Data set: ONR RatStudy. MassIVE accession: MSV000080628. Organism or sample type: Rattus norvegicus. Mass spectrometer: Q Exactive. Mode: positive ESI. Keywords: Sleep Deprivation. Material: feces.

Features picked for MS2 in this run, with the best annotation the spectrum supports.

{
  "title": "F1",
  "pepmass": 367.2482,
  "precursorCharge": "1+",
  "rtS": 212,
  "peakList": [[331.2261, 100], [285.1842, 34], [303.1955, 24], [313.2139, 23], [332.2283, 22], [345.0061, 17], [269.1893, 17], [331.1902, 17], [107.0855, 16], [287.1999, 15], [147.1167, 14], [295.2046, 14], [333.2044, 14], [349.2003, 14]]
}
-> Ion C21H35O5+, likely [M+H]+ of C21H34O5; structure open.
Ranked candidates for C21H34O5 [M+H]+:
  Cortolone, CC12CCC(O)CC1CCC1C2C(=O)CC2(C)C1CCC2(O)C(O)CO 36%
  15-cyclohexyl pentanor Prostaglandin F2-alpha, O=C(O)CCCC=CCC1C(O)CC(O)C1C=CC(O)C1CCCCC1 6%
  CC(=O)C1(O)CCC2C3CC(O)C4CC(O)CCC4(C)C3C(O)CC21C (in silico) 3%
  not listed 55%
Fragment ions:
  107.0855 C8H11+
  147.1167 C11H15+
  269.1893 C19H25O+ loss of C2H10O4
  285.1842 C19H25O2+ loss of C2H10O3
  287.1999 C19H27O2+ loss of C2H8O3
  295.2046 C21H27O+ loss of H8O4
  303.1955 C19H27O3+ loss of C2H8O2
  331.2261 C21H31O3+ loss of 2 H2O
  333.2044 C20H29O4+ loss of CH6O

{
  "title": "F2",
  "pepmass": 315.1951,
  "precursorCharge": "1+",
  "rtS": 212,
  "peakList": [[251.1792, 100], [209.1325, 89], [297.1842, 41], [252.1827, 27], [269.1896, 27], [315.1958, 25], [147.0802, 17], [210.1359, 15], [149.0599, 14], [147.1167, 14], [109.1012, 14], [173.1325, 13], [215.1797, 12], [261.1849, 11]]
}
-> Composition C20H27O3+; not identified further.
Fragment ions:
  109.1012 C8H13+
  147.0802 C10H11O+
  147.1167 C11H15+
  149.0599 C9H9O2+
  173.1325 C13H17+
  209.1325 C16H17+
  215.1797 C16H23+
  251.1792 C19H23+ loss of CH2O2 + H2O
  261.1849 C17H25O2+ loss of C3H2O
  269.1896 C19H25O+ loss of CH2O2
  297.1842 C20H25O2+ loss of H2O
  315.1958 C20H27O3+ precursor

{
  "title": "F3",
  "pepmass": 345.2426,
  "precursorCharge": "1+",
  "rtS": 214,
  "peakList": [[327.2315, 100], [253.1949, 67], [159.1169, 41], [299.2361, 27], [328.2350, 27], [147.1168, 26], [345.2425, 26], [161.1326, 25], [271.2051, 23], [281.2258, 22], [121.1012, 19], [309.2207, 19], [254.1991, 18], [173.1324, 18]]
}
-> Composition C22H33O3+; not identified further.
Fragment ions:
  121.1012 C9H13+
  147.1168 C11H15+
  159.1169 C12H15+
  161.1326 C12H17+
  173.1324 C13H17+
  253.1949 C19H25+ loss of C3H8O3
  271.2051 C19H27O+ loss of C3H6O2
  281.2258 C21H29+ loss of CH2O2 + H2O
  299.2361 C21H31O+ loss of CH2O2
  309.2207 C22H29O+ loss of 2 H2O
  327.2315 C22H31O2+ loss of H2O
  345.2425 C22H33O3+ precursor

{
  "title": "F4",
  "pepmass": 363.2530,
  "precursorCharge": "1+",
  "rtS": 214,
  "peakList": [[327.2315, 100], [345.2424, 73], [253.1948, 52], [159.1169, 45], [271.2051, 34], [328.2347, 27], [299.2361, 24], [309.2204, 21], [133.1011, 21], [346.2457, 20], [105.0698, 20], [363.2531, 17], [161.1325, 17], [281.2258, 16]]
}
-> Ion C22H35O4+, likely [M+H]+ of C22H34O4; structure open. Class: Steroids and steroid derivatives.
Ranked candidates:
  Dinorhyocholic acid, CC(C(=O)O)C1CCC2C3C(O)C(O)C4CC(O)CCC4(C)C3CCC12C as [M+H-H2O]+ 12%
  CC1C(=O)OC2CC3C4CCC5CC(O)C(O)CC5(C)C4CCC3(C)C21 as [M+H]+ 9%
  CC(C(=O)O)C1CCC2C3CCC4CC(O)CCC4(C)C3C(=O)CC12C as [M+H]+ 8%
  Dinoravicholic acid, CC(C(=O)O)C1C(O)CC2C3C(O)CC4CC(O)CCC4(C)C3CCC21C as [M+H-H2O]+ 7%
  not listed 64%
Fragment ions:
  105.0698 C8H9+
  133.1011 C10H13+
  159.1169 C12H15+
  161.1325 C12H17+
  253.1948 C19H25+
  271.2051 C19H27O+ loss of C3H8O3
  281.2258 C21H29+ loss of CH6O4
  299.2361 C21H31O+ loss of CH2O2 + H2O
  309.2204 C22H29O+ loss of 3 H2O
  327.2315 C22H31O2+ loss of 2 H2O
  345.2424 C22H33O3+ loss of H2O
  363.2531 C22H35O4+ precursor

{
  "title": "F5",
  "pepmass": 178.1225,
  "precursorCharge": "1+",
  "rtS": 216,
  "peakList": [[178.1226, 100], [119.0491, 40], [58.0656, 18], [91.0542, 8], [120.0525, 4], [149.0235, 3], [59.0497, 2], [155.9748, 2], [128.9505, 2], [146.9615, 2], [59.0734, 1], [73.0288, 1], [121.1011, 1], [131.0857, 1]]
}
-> Composition C11H16NO+; not identified further.
Ranked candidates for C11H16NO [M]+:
  (3-formylphenyl)methyl-trimethylazanium, C[N+](C)(C)Cc1cccc(C=O)c1 31%
  (2-formylphenyl)methyl-trimethylazanium, C[N+](C)(C)Cc1ccccc1C=O 27%
  trimethyl(phenacyl)azanium, C[N+](C)(C)CC(=O)c1ccccc1 16%
  (4-formylphenyl)methyl-trimethylazanium, C[N+](C)(C)Cc1ccc(C=O)cc1 4%
  not listed 22%
Fragment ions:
  58.0656 C3H8N+
  59.0497 C3H7O+
  91.0542 C7H7+ loss of C4H9NO
  119.0491 C8H7O+ loss of C3H9N
  178.1226 C11H16NO+ precursor

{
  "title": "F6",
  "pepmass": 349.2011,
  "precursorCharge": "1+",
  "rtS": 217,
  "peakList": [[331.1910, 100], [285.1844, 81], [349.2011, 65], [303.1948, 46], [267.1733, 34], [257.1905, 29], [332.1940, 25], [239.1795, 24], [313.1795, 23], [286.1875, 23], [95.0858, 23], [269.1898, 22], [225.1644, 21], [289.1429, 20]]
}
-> Ion C20H29O5+, likely [M+H]+ of C20H28O5; structure open.
Fragment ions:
  95.0858 C7H11+
  225.1644 C17H21+
  239.1795 C18H23+
  257.1905 C18H25O+ loss of C2H4O4
  267.1733 C19H23O+ loss of CH6O4
  269.1898 C19H25O+ loss of CH4O4
  285.1844 C19H25O2+ loss of CH2O2 + H2O
  289.1429 C17H21O4+ loss of C3H8O
  303.1948 C19H27O3+ loss of CH2O2
  313.1795 C20H25O3+ loss of 2 H2O
  331.1910 C20H27O4+ loss of H2O
  349.2011 C20H29O5+ precursor

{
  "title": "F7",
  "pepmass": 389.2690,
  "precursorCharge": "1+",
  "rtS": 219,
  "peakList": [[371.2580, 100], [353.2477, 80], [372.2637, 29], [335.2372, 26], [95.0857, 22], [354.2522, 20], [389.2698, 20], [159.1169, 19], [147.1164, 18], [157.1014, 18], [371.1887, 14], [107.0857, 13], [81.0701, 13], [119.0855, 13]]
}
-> Composition C24H37O4+; not identified further. Class: Steroids and steroid derivatives.
Fragment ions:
  81.0701 C6H9+
  95.0857 C7H11+
  107.0857 C8H11+
  119.0855 C9H11+
  147.1164 C11H15+
  157.1014 C12H13+
  159.1169 C12H15+
  335.2372 C24H31O+ loss of 3 H2O
  353.2477 C24H33O2+ loss of 2 H2O
  371.2580 C24H35O3+ loss of H2O
  389.2698 C24H37O4+ precursor

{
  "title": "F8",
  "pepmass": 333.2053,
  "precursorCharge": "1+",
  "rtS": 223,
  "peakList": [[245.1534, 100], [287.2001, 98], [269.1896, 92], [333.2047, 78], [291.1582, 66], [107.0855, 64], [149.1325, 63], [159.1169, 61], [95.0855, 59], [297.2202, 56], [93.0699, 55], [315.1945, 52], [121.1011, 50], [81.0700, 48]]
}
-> Composition C20H29O4+; not identified further.
Fragment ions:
  81.0700 C6H9+
  93.0699 C7H9+
  95.0855 C7H11+
  107.0855 C8H11+
  121.1011 C9H13+
  149.1325 C11H17+
  159.1169 C12H15+
  245.1534 C16H21O2+ loss of C4H8O2
  269.1896 C19H25O+ loss of CH2O2 + H2O
  287.2001 C19H27O2+ loss of CH2O2
  291.1582 C17H23O4+ loss of C3H6
  315.1945 C20H27O3+ loss of H2O
  333.2047 C20H29O4+ precursor

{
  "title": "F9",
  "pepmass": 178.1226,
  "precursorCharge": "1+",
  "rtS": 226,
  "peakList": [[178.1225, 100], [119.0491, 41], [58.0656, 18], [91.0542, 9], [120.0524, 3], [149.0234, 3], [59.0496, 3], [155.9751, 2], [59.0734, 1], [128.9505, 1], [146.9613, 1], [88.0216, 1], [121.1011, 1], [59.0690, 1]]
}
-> Composition C11H16NO+; not identified further. Class: Benzene and substituted derivatives.
Ranked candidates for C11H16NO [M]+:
  (3-formylphenyl)methyl-trimethylazanium, C[N+](C)(C)Cc1cccc(C=O)c1 16%
  (2-formylphenyl)methyl-trimethylazanium, C[N+](C)(C)Cc1ccccc1C=O 16%
  trimethyl(phenacyl)azanium, C[N+](C)(C)CC(=O)c1ccccc1 16%
  (4-formylphenyl)methyl-trimethylazanium, C[N+](C)(C)Cc1ccc(C=O)cc1 4%
  not listed 48%
Fragment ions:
  58.0656 C3H8N+
  59.0496 C3H7O+
  91.0542 C7H7+ loss of C4H9NO
  119.0491 C8H7O+ loss of C3H9N
  178.1225 C11H16NO+ precursor

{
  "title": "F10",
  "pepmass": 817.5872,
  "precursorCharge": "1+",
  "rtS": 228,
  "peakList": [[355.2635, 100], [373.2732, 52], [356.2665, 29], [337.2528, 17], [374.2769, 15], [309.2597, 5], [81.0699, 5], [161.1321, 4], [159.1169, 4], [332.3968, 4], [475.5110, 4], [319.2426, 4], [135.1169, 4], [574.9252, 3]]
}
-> Composition C48H81O10+; not identified further. Class: Steroids and steroid derivatives.
Ranked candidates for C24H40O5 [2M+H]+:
  cholic acid, CC(CCC(=O)O)C1CCC2C3C(O)CC4CC(O)CCC4(C)C3CC(O)C12C 30%
  not listed 70%
Fragment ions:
  81.0699 C6H9+
  159.1169 C12H15+
  161.1321 C12H17+
  309.2597 C23H33+
  337.2528 C24H33O+
  355.2635 C24H35O2+
  373.2732 C24H37O3+

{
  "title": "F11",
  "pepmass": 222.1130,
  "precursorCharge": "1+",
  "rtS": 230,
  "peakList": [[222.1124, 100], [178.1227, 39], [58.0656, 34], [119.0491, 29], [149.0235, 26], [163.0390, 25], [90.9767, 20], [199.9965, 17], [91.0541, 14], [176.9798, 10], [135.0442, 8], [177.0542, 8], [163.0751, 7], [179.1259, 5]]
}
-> Composition C12H16NO3+; not identified further.
Ranked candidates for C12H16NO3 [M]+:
  C[N+](C)(C)CC(=O)c1ccc(C(=O)O)cc1 (in silico) 9%
  C[N+](C)(C)C(C(=O)O)C(=O)c1ccccc1 (in silico) 7%
  not listed 84%
Fragment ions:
  58.0656 C3H8N+
  91.0541 C7H7+
  119.0491 C8H7O+
  135.0442 C8H7O2+ loss of C4H9NO
  149.0235 C8H5O3+ loss of C4H11N
  163.0390 C9H7O3+ loss of C3H9N
  163.0751 C10H11O2+ loss of C2H5NO
  177.0542 C10H9O3+ loss of C2H7N
  178.1227 C11H16NO+ loss of CO2
  222.1124 C12H16NO3+ precursor

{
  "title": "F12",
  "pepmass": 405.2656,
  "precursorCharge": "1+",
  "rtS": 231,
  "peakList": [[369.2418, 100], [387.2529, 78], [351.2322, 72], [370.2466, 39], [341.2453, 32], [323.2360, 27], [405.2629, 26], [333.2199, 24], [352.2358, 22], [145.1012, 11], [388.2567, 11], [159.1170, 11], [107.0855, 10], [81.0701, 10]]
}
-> Tentative: 3a-7,12-diketo-cholanic-acid (C24H36O5, [M+H]+), C(=O)(O)CCC(C)C1CCC2C3C(=O)CC4CC(O)CCC4(C)C3CC(=O)C12C, or a close isomer. Alternative with the same formula: CC(CCC(=O)O)C1CCC2C3C(=O)C(=O)C4CC(O)CCC4(C)C3CCC12C.
Fragment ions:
  323.2360 C23H31O+ loss of CH6O4
  333.2199 C24H29O+ loss of H8O4
  341.2453 C23H33O2+ loss of CH2O2 + H2O
  351.2322 C24H31O2+ loss of 3 H2O
  369.2418 C24H33O3+ loss of 2 H2O
  387.2529 C24H35O4+ loss of H2O
  405.2629 C24H37O5+ precursor
